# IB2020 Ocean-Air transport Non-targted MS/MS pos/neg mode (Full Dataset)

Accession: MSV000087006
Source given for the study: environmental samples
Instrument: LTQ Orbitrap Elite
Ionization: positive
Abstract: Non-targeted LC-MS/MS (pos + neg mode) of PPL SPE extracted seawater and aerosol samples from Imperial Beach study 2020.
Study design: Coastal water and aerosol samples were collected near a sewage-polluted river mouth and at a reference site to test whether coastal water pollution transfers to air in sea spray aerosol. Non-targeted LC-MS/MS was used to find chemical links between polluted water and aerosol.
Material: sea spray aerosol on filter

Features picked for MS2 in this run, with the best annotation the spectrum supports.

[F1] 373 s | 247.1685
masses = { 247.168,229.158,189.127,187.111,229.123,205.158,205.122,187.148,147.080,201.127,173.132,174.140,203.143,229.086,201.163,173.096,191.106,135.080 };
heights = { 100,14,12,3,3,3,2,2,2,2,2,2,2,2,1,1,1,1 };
Composition C16H23O2+; not identified further.
Peak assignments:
- 135.080 = C9H11O+
- 147.080 = C10H11O+
- 173.096 = C12H13O+ loss of C4H10O
- 173.132 = C13H17+ loss of C3H6O2
- 174.140 = C13H18+•
- 187.111 = C13H15O+ loss of C3H8O
- 187.148 = C14H19+ loss of C2H4O2
- 189.127 = C13H17O+ loss of C3H6O
- 191.106 = C12H15O2+ loss of C4H8
- 201.127 = C14H17O+ loss of C2H6O
- 201.163 = C15H21+ loss of CH2O2
- 203.143 = C14H19O+ loss of C2H4O
- 205.122 = C13H17O2+ loss of C3H6
- 205.158 = C14H21O+ loss of C2H2O
- 229.158 = C16H21O+ loss of H2O
- 247.168 = C16H23O2+ precursor

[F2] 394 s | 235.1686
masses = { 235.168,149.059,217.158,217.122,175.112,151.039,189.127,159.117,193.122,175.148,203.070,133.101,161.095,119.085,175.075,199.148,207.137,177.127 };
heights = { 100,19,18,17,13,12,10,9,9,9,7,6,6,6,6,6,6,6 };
Composition C15H23O2+; not identified further.
Peak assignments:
- 119.085 = C9H11+
- 133.101 = C10H13+
- 149.059 = C9H9O2+ loss of C6H14
- 159.117 = C12H15+ loss of C3H8O2
- 161.095 = C11H13O+ loss of C4H10O
- 175.112 = C12H15O+ loss of C3H8O
- 175.148 = C13H19+ loss of C2H4O2
- 177.127 = C12H17O+ loss of C3H6O
- 189.127 = C13H17O+ loss of C2H6O
- 193.122 = C12H17O2+ loss of C3H6
- 199.148 = C15H19+ loss of 2 H2O
- 207.137 = C13H19O2+ loss of C2H4
- 217.158 = C15H21O+ loss of H2O
- 235.168 = C15H23O2+ precursor

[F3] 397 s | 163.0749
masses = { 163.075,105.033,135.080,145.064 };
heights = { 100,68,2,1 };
Composition C10H11O2+; not identified further.
Peak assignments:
- 105.033 = C7H5O+ loss of C3H6O
- 163.075 = C10H11O2+ precursor

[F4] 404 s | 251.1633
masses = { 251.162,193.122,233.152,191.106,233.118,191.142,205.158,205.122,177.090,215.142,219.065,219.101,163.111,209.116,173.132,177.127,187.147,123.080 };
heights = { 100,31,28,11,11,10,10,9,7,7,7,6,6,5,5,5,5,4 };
Composition C15H23O3+; not identified further.
Peak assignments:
- 123.080 = C8H11O+
- 163.111 = C11H15O+ loss of C4H8O2
- 173.132 = C13H17+ loss of C2H6O3
- 177.090 = C11H13O2+ loss of C4H10O
- 177.127 = C12H17O+ loss of C3H6O2
- 187.147 = C14H19+ loss of CH2O2 + H2O
- 191.106 = C12H15O2+ loss of C3H8O
- 191.142 = C13H19O+ loss of C2H4O2
- 193.122 = C12H17O2+ loss of C3H6O
- 205.122 = C13H17O2+ loss of C2H6O
- 205.158 = C14H21O+ loss of CH2O2
- 209.116 = C12H17O3+ loss of C3H6
- 215.142 = C15H19O+ loss of 2 H2O
- 233.152 = C15H21O2+ loss of H2O
- 251.162 = C15H23O3+ precursor

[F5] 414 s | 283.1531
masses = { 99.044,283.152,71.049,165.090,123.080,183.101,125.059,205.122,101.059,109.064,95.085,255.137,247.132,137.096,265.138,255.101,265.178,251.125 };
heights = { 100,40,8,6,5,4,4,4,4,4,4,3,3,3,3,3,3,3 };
Composition C15H23O5+; not identified further.
Peak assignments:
- 71.049 = C4H7O+
- 99.044 = C5H7O2+
- 123.080 = C8H11O+
- 165.090 = C10H13O2+
- 183.101 = C10H15O3+
- 283.152 = C15H23O5+ precursor
Ranked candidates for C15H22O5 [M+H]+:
- artemisinin, CC1CCC2C(C)C(=O)OC3OC4(C)CCC1C32OO4 0.08
- 2,5,8,11,14-Pentadecanepentone, CC(=O)CCC(=O)CCC(=O)CCC(=O)CCC(C)=O 0.05
- not listed 0.87

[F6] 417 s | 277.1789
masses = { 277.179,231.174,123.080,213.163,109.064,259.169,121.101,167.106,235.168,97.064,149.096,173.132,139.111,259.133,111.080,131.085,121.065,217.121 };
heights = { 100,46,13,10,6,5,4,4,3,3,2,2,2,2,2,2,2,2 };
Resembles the [M+H]+ spectrum of Steviol (C=C1CC23CCC4C(C)(C(=O)O)CCCC4(C)C2CCC1(O)C3, m/z 319.2268); the precursor differs by -C3H6. So [M+H]+ of C17H24O3. The scaffold is a hypothesis.
Peak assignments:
- 97.064 = C6H9O+
- 111.080 = C7H11O+
- 121.065 = C8H9O+
- 121.101 = C9H13+
- 123.080 = C8H11O+
- 131.085 = C10H11+
- 139.111 = C9H15O+
- 149.096 = C10H13O+
- 173.132 = C13H17+
- 213.163 = C16H21+ loss of CH2O2 + H2O
- 231.174 = C16H23O+ loss of CH2O2
- 259.169 = C17H23O2+ loss of H2O
- 277.179 = C17H25O3+ precursor

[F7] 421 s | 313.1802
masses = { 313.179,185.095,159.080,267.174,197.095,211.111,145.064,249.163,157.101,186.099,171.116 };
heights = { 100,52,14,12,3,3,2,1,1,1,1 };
Likely formula C20H24O3 ([M+H]+, ion C20H25O3+). Likely class: Prenol lipids.
Peak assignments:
- 159.080 = C11H11O+
- 185.095 = C13H13O+
- 197.095 = C14H13O+
- 211.111 = C15H15O+
- 267.174 = C19H23O+ loss of CH2O2
- 313.179 = C20H25O3+ precursor
Ranked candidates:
- C=C(C)c1ccc2c(c1)C(=O)CC1C(C)(C(=O)O)CCCC21C as [M+H]+ (in silico) 0.15
- 15-Hydroxy-7-oxodehydroabietic acid, CC(C)(O)c1ccc2c(c1)C(=O)CC1C(C)(C(=O)O)CCCC21C as [M+H-H2O]+ 0.03
- not listed 0.82

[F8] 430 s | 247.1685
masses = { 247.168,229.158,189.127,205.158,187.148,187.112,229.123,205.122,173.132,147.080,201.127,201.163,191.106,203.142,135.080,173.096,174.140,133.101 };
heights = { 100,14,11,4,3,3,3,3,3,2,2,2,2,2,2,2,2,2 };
Composition C16H23O2+; not identified further.
Peak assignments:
- 133.101 = C10H13+
- 135.080 = C9H11O+
- 147.080 = C10H11O+
- 173.096 = C12H13O+ loss of C4H10O
- 173.132 = C13H17+ loss of C3H6O2
- 174.140 = C13H18+•
- 187.112 = C13H15O+ loss of C3H8O
- 187.148 = C14H19+ loss of C2H4O2
- 189.127 = C13H17O+ loss of C3H6O
- 191.106 = C12H15O2+ loss of C4H8
- 201.127 = C14H17O+ loss of C2H6O
- 201.163 = C15H21+ loss of CH2O2
- 203.142 = C14H19O+ loss of C2H4O
- 205.122 = C13H17O2+ loss of C3H6
- 205.158 = C14H21O+ loss of C2H2O
- 229.158 = C16H21O+ loss of H2O
- 247.168 = C16H23O2+ precursor

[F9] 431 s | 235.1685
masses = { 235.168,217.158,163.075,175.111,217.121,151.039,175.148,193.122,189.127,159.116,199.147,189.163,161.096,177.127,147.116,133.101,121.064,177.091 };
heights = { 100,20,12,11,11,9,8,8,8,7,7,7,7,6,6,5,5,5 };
Composition C15H23O2+; not identified further.
Peak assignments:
- 121.064 = C8H9O+
- 133.101 = C10H13+
- 147.116 = C11H15+ loss of C4H8O2
- 159.116 = C12H15+ loss of C3H8O2
- 161.096 = C11H13O+ loss of C4H10O
- 163.075 = C10H11O2+ loss of C5H12
- 175.111 = C12H15O+ loss of C3H8O
- 175.148 = C13H19+ loss of C2H4O2
- 177.091 = C11H13O2+ loss of C4H10
- 177.127 = C12H17O+ loss of C3H6O
- 189.127 = C13H17O+ loss of C2H6O
- 189.163 = C14H21+ loss of CH2O2
- 193.122 = C12H17O2+ loss of C3H6
- 199.147 = C15H19+ loss of 2 H2O
- 217.158 = C15H21O+ loss of H2O
- 235.168 = C15H23O2+ precursor

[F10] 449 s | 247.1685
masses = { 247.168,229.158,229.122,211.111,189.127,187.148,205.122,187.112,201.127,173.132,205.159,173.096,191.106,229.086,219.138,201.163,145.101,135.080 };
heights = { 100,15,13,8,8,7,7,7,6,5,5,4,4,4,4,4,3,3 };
Composition C16H23O2+; not identified further.
Peak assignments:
- 135.080 = C9H11O+
- 145.101 = C11H13+
- 173.096 = C12H13O+ loss of C4H10O
- 173.132 = C13H17+ loss of C3H6O2
- 187.112 = C13H15O+ loss of C3H8O
- 187.148 = C14H19+ loss of C2H4O2
- 189.127 = C13H17O+ loss of C3H6O
- 191.106 = C12H15O2+ loss of C4H8
- 201.127 = C14H17O+ loss of C2H6O
- 201.163 = C15H21+ loss of CH2O2
- 205.122 = C13H17O2+ loss of C3H6
- 205.159 = C14H21O+ loss of C2H2O
- 219.138 = C14H19O2+ loss of C2H4
- 229.158 = C16H21O+ loss of H2O
- 247.168 = C16H23O2+ precursor

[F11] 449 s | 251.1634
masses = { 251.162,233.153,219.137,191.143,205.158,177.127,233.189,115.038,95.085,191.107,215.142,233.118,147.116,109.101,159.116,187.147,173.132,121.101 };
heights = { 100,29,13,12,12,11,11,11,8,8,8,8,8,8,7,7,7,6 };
Composition C15H23O3+; not identified further.
Peak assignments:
- 95.085 = C7H11+
- 109.101 = C8H13+
- 115.038 = C5H7O3+
- 121.101 = C9H13+
- 147.116 = C11H15+
- 159.116 = C12H15+ loss of C3H8O3
- 173.132 = C13H17+ loss of C2H6O3
- 177.127 = C12H17O+ loss of C3H6O2
- 187.147 = C14H19+ loss of CH2O2 + H2O
- 191.107 = C12H15O2+ loss of C3H8O
- 191.143 = C13H19O+ loss of C2H4O2
- 205.158 = C14H21O+ loss of CH2O2
- 215.142 = C15H19O+ loss of 2 H2O
- 219.137 = C14H19O2+ loss of CH4O
- 233.153 = C15H21O2+ loss of H2O
- 251.162 = C15H23O3+ precursor

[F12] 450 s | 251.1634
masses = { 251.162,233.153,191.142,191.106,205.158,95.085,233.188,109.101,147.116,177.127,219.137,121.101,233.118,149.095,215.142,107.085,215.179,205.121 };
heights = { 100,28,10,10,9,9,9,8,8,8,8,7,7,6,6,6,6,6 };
Composition C15H23O3+; not identified further.
Peak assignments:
- 95.085 = C7H11+
- 107.085 = C8H11+
- 109.101 = C8H13+
- 121.101 = C9H13+
- 147.116 = C11H15+
- 149.095 = C10H13O+
- 177.127 = C12H17O+ loss of C3H6O2
- 191.106 = C12H15O2+ loss of C3H8O
- 191.142 = C13H19O+ loss of C2H4O2
- 205.121 = C13H17O2+ loss of C2H6O
- 205.158 = C14H21O+ loss of CH2O2
- 215.142 = C15H19O+ loss of 2 H2O
- 219.137 = C14H19O2+ loss of CH4O
- 233.153 = C15H21O2+ loss of H2O
- 251.162 = C15H23O3+ precursor

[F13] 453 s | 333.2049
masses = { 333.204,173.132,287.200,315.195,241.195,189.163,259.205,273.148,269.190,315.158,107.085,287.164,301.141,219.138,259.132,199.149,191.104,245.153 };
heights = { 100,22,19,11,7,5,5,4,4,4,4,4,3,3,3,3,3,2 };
Composition C20H29O4+; not identified further.
Peak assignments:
- 107.085 = C8H11+
- 173.132 = C13H17+
- 189.163 = C14H21+
- 219.138 = C14H19O2+
- 241.195 = C18H25+ loss of C2H4O4
- 245.153 = C16H21O2+ loss of C4H8O2
- 259.132 = C16H19O3+ loss of C4H10O
- 259.205 = C18H27O+ loss of C2H2O3
- 273.148 = C17H21O3+ loss of C3H8O
- 287.200 = C19H27O2+ loss of CH2O2
- 315.195 = C20H27O3+ loss of H2O
- 333.204 = C20H29O4+ precursor

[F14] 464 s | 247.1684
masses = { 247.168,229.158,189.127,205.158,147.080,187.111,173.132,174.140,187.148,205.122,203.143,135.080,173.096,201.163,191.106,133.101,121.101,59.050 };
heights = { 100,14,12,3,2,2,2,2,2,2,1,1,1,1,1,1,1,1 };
Composition C16H23O2+; not identified further.
Peak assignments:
- 59.050 = C3H7O+
- 121.101 = C9H13+
- 133.101 = C10H13+
- 135.080 = C9H11O+
- 147.080 = C10H11O+
- 173.096 = C12H13O+ loss of C4H10O
- 173.132 = C13H17+ loss of C3H6O2
- 174.140 = C13H18+•
- 187.111 = C13H15O+ loss of C3H8O
- 187.148 = C14H19+ loss of C2H4O2
- 189.127 = C13H17O+ loss of C3H6O
- 191.106 = C12H15O2+ loss of C4H8
- 201.163 = C15H21+ loss of CH2O2
- 203.143 = C14H19O+ loss of C2H4O
- 205.122 = C13H17O2+ loss of C3H6
- 205.158 = C14H21O+ loss of C2H2O
- 229.158 = C16H21O+ loss of H2O
- 247.168 = C16H23O2+ precursor

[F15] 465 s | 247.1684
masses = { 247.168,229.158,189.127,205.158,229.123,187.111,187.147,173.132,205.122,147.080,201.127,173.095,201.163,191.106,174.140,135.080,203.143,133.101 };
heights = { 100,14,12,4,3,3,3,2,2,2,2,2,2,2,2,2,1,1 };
Composition C16H23O2+; not identified further.
Peak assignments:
- 133.101 = C10H13+
- 135.080 = C9H11O+
- 147.080 = C10H11O+
- 173.095 = C12H13O+ loss of C4H10O
- 173.132 = C13H17+ loss of C3H6O2
- 174.140 = C13H18+•
- 187.111 = C13H15O+ loss of C3H8O
- 187.147 = C14H19+ loss of C2H4O2
- 189.127 = C13H17O+ loss of C3H6O
- 191.106 = C12H15O2+ loss of C4H8
- 201.127 = C14H17O+ loss of C2H6O
- 201.163 = C15H21+ loss of CH2O2
- 203.143 = C14H19O+ loss of C2H4O
- 205.122 = C13H17O2+ loss of C3H6
- 205.158 = C14H21O+ loss of C2H2O
- 229.158 = C16H21O+ loss of H2O
- 247.168 = C16H23O2+ precursor

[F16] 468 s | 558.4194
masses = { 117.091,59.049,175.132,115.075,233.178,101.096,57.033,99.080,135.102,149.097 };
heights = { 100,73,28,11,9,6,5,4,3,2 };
PPG (9), CC(O)COC(C)COC(C)COC(C)COC(C)COC(C)COC(C)COC(C)COC(C)CO; C27H56O10, [M+NH4]+. No standard was run. Likely class: Organooxygen compounds.
Peak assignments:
- 57.033 = C3H5O+
- 59.049 = C3H7O+
- 101.096 = C6H13O+
- 115.075 = C6H11O2+
- 117.091 = C6H13O2+
- 175.132 = C9H19O3+
Ranked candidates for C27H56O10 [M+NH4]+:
- PPG (9), CC(O)COC(C)COC(C)COC(C)COC(C)COC(C)COC(C)COC(C)COC(C)CO 0.96
- not listed 0.04

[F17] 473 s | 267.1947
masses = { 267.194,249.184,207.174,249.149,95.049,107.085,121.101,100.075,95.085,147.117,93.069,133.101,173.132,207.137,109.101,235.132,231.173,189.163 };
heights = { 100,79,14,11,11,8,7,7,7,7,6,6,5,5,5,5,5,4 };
Composition C16H27O3+; not identified further.
Peak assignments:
- 93.069 = C7H9+
- 95.049 = C6H7O+
- 95.085 = C7H11+
- 107.085 = C8H11+
- 109.101 = C8H13+
- 121.101 = C9H13+
- 133.101 = C10H13+
- 147.117 = C11H15+
- 173.132 = C13H17+ loss of C3H10O3
- 189.163 = C14H21+ loss of C2H6O3
- 207.137 = C13H19O2+ loss of C3H8O
- 207.174 = C14H23O+ loss of C2H4O2
- 231.173 = C16H23O+ loss of 2 H2O
- 249.184 = C16H25O2+ loss of H2O
- 267.194 = C16H27O3+ precursor

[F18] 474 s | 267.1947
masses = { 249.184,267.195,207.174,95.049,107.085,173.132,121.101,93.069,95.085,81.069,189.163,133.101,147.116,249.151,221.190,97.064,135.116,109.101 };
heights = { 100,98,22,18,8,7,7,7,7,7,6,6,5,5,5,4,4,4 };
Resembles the [M+H]+ spectrum of FA 18:2;O (m/z 297.2424); the precursor differs by -C2H6. Likely C16H26O3, observed as [M+H]+. The formula is firmer than the structure.
Peak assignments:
- 81.069 = C6H9+
- 93.069 = C7H9+
- 95.085 = C7H11+
- 97.064 = C6H9O+
- 107.085 = C8H11+
- 109.101 = C8H13+
- 121.101 = C9H13+
- 133.101 = C10H13+
- 135.116 = C10H15+
- 147.116 = C11H15+
- 173.132 = C13H17+ loss of C3H10O3
- 221.190 = C15H25O+ loss of CH2O2
- 249.184 = C16H25O2+ loss of H2O
- 267.195 = C16H27O3+ precursor

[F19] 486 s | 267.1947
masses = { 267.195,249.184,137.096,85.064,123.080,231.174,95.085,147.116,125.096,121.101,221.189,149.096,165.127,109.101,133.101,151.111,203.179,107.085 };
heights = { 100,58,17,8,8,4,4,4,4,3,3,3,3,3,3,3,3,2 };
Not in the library, but it fragments like FA 18:2;O offset by -30.0470 = -C2H6. Formula C16H26O3, [M+H]+. The formula is firmer than the structure.
Peak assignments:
- 95.085 = C7H11+
- 107.085 = C8H11+
- 109.101 = C8H13+
- 121.101 = C9H13+
- 123.080 = C8H11O+
- 133.101 = C10H13+
- 137.096 = C9H13O+
- 147.116 = C11H15+
- 149.096 = C10H13O+
- 151.111 = C10H15O+
- 165.127 = C11H17O+
- 203.179 = C15H23+ loss of CH2O2 + H2O
- 221.189 = C15H25O+ loss of CH2O2
- 231.174 = C16H23O+ loss of 2 H2O
- 249.184 = C16H25O2+ loss of H2O
- 267.195 = C16H27O3+ precursor

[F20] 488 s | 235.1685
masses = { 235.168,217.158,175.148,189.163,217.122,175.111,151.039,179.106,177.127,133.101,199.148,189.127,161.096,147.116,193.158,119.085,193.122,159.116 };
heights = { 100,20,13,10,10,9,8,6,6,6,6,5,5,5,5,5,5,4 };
Likely formula C15H22O2 ([M+H]+, ion C15H23O2+).
Peak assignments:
- 119.085 = C9H11+
- 133.101 = C10H13+
- 147.116 = C11H15+ loss of C4H8O2
- 159.116 = C12H15+ loss of C3H8O2
- 161.096 = C11H13O+ loss of C4H10O
- 175.111 = C12H15O+ loss of C3H8O
- 175.148 = C13H19+ loss of C2H4O2
- 177.127 = C12H17O+ loss of C3H6O
- 179.106 = C11H15O2+ loss of C4H8
- 189.127 = C13H17O+ loss of C2H6O
- 189.163 = C14H21+ loss of CH2O2
- 193.122 = C12H17O2+ loss of C3H6
- 193.158 = C13H21O+ loss of C2H2O
- 199.148 = C15H19+ loss of 2 H2O
- 217.158 = C15H21O+ loss of H2O
- 235.168 = C15H23O2+ precursor

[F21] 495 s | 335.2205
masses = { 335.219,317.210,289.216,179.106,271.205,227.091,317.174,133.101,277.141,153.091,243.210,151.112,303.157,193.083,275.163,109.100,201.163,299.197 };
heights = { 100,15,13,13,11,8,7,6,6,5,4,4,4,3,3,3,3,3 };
Composition C20H31O4+; not identified further.
Peak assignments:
- 109.100 = C8H13+
- 133.101 = C10H13+
- 151.112 = C10H15O+
- 153.091 = C9H13O2+
- 179.106 = C11H15O2+
- 201.163 = C15H21+
- 243.210 = C18H27+ loss of C2H4O4
- 271.205 = C19H27O+ loss of CH2O2 + H2O
- 275.163 = C17H23O3+ loss of C3H8O
- 277.141 = C16H21O4+ loss of C4H10
- 289.216 = C19H29O2+ loss of CH2O2
- 317.210 = C20H29O3+ loss of H2O
- 335.219 = C20H31O4+ precursor

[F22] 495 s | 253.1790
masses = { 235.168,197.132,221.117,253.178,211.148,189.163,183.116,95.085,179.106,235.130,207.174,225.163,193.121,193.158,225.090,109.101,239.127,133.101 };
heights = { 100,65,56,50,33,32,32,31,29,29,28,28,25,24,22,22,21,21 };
Likely formula C15H24O3 ([M+H]+, ion C15H25O3+).
Peak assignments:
- 95.085 = C7H11+
- 109.101 = C8H13+
- 133.101 = C10H13+
- 179.106 = C11H15O2+ loss of C4H10O
- 183.116 = C14H15+ loss of CH10O3
- 189.163 = C14H21+ loss of CH2O2 + H2O
- 193.121 = C12H17O2+ loss of C3H8O
- 193.158 = C13H21O+ loss of C2H4O2
- 207.174 = C14H23O+ loss of CH2O2
- 235.168 = C15H23O2+ loss of H2O
- 253.178 = C15H25O3+ precursor

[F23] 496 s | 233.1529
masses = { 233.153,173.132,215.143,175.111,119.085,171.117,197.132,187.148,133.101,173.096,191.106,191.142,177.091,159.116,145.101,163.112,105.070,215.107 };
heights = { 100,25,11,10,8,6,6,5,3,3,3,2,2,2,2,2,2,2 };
Composition C15H21O2+; not identified further.
Peak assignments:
- 105.070 = C8H9+
- 119.085 = C9H11+
- 133.101 = C10H13+
- 145.101 = C11H13+ loss of C4H8O2
- 159.116 = C12H15+ loss of C3H6O2
- 163.112 = C11H15O+ loss of C4H6O
- 171.117 = C13H15+ loss of C2H6O2
- 173.096 = C12H13O+ loss of C3H8O
- 173.132 = C13H17+ loss of C2H4O2
- 175.111 = C12H15O+ loss of C3H6O
- 177.091 = C11H13O2+ loss of C4H8
- 187.148 = C14H19+ loss of CH2O2
- 191.106 = C12H15O2+ loss of C3H6
- 191.142 = C13H19O+ loss of C2H2O
- 197.132 = C15H17+ loss of 2 H2O
- 215.143 = C15H19O+ loss of H2O
- 233.153 = C15H21O2+ precursor

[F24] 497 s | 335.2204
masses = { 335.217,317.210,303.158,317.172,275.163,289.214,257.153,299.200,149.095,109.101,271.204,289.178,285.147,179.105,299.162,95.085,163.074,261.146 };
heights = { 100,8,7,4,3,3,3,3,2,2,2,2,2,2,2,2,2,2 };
Composition C20H31O4+; not identified further.
Peak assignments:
- 95.085 = C7H11+
- 109.101 = C8H13+
- 149.095 = C10H13O+
- 179.105 = C11H15O2+
- 257.153 = C17H21O2+ loss of C3H10O2
- 271.204 = C19H27O+ loss of CH2O2 + H2O
- 275.163 = C17H23O3+ loss of C3H8O
- 289.178 = C18H25O3+ loss of C2H6O
- 299.200 = C20H27O2+ loss of 2 H2O
- 317.210 = C20H29O3+ loss of H2O
- 335.217 = C20H31O4+ precursor

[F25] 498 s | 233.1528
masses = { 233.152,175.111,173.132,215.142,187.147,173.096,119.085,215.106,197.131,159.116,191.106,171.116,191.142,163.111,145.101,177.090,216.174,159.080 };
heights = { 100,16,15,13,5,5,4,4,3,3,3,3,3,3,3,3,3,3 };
Composition C15H21O2+; not identified further.
Peak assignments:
- 119.085 = C9H11+
- 145.101 = C11H13+ loss of C4H8O2
- 159.080 = C11H11O+ loss of C4H10O
- 159.116 = C12H15+ loss of C3H6O2
- 163.111 = C11H15O+ loss of C4H6O
- 171.116 = C13H15+ loss of C2H6O2
- 173.096 = C12H13O+ loss of C3H8O
- 173.132 = C13H17+ loss of C2H4O2
- 175.111 = C12H15O+ loss of C3H6O
- 177.090 = C11H13O2+ loss of C4H8
- 187.147 = C14H19+ loss of CH2O2
- 191.106 = C12H15O2+ loss of C3H6
- 191.142 = C13H19O+ loss of C2H2O
- 197.131 = C15H17+ loss of 2 H2O
- 215.142 = C15H19O+ loss of H2O
- 233.152 = C15H21O2+ precursor

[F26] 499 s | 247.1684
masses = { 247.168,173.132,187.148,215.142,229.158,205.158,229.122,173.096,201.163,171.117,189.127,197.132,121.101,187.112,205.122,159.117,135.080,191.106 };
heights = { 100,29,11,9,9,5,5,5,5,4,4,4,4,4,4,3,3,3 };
Composition C16H23O2+; not identified further.
Peak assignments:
- 121.101 = C9H13+
- 135.080 = C9H11O+
- 159.117 = C12H15+ loss of C4H8O2
- 171.117 = C13H15+ loss of C3H8O2
- 173.096 = C12H13O+ loss of C4H10O
- 173.132 = C13H17+ loss of C3H6O2
- 187.112 = C13H15O+ loss of C3H8O
- 187.148 = C14H19+ loss of C2H4O2
- 189.127 = C13H17O+ loss of C3H6O
- 191.106 = C12H15O2+ loss of C4H8
- 197.132 = C15H17+ loss of CH6O2
- 201.163 = C15H21+ loss of CH2O2
- 205.122 = C13H17O2+ loss of C3H6
- 205.158 = C14H21O+ loss of C2H2O
- 215.142 = C15H19O+ loss of CH4O
- 229.158 = C16H21O+ loss of H2O
- 247.168 = C16H23O2+ precursor

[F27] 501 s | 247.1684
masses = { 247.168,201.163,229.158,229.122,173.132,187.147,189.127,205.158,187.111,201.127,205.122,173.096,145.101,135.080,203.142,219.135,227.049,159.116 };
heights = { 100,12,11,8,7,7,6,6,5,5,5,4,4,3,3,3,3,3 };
Composition C16H23O2+; not identified further.
Peak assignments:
- 135.080 = C9H11O+
- 145.101 = C11H13+
- 159.116 = C12H15+ loss of C4H8O2
- 173.096 = C12H13O+ loss of C4H10O
- 173.132 = C13H17+ loss of C3H6O2
- 187.111 = C13H15O+ loss of C3H8O
- 187.147 = C14H19+ loss of C2H4O2
- 189.127 = C13H17O+ loss of C3H6O
- 201.127 = C14H17O+ loss of C2H6O
- 201.163 = C15H21+ loss of CH2O2
- 203.142 = C14H19O+ loss of C2H4O
- 205.122 = C13H17O2+ loss of C3H6
- 205.158 = C14H21O+ loss of C2H2O
- 229.158 = C16H21O+ loss of H2O
- 247.168 = C16H23O2+ precursor

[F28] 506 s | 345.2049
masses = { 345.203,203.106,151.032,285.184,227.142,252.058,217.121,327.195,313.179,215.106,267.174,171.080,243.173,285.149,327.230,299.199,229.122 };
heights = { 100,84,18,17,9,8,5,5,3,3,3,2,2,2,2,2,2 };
Likely formula C21H28O4 ([M+H]+, ion C21H29O4+). Likely class: Prenol lipids.
Peak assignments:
- 203.106 = C13H15O2+
- 217.121 = C14H17O2+
- 227.142 = C16H19O+
- 285.184 = C19H25O2+ loss of C2H4O2
- 313.179 = C20H25O3+ loss of CH4O
- 327.195 = C21H27O3+ loss of H2O
- 345.203 = C21H29O4+ precursor
Ranked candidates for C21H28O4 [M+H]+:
- COC(=O)C1(C)CCCC2(C)c3cc(OC)c(C(C)=O)cc3CCC12 0.24
- Methyl 15-hydroxy-7-oxodehydroabietate, COC(=O)C1(C)CCCC2(C)c3ccc(C(C)(C)O)cc3C(=O)CC12 0.12
- COC(=O)C1(C)CCCC2(C)c3cc(O)c(C(C)C)cc3C(=O)CC12 0.04
- not listed 0.60

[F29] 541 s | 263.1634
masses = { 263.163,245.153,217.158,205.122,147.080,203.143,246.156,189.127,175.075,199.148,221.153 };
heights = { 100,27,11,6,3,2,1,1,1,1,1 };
Composition C16H23O3+; not identified further.
Peak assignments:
- 147.080 = C10H11O+
- 189.127 = C13H17O+ loss of C3H6O2
- 203.143 = C14H19O+ loss of C2H4O2
- 205.122 = C13H17O2+ loss of C3H6O
- 217.158 = C15H21O+ loss of CH2O2
- 245.153 = C16H21O2+ loss of H2O
- 263.163 = C16H23O3+ precursor
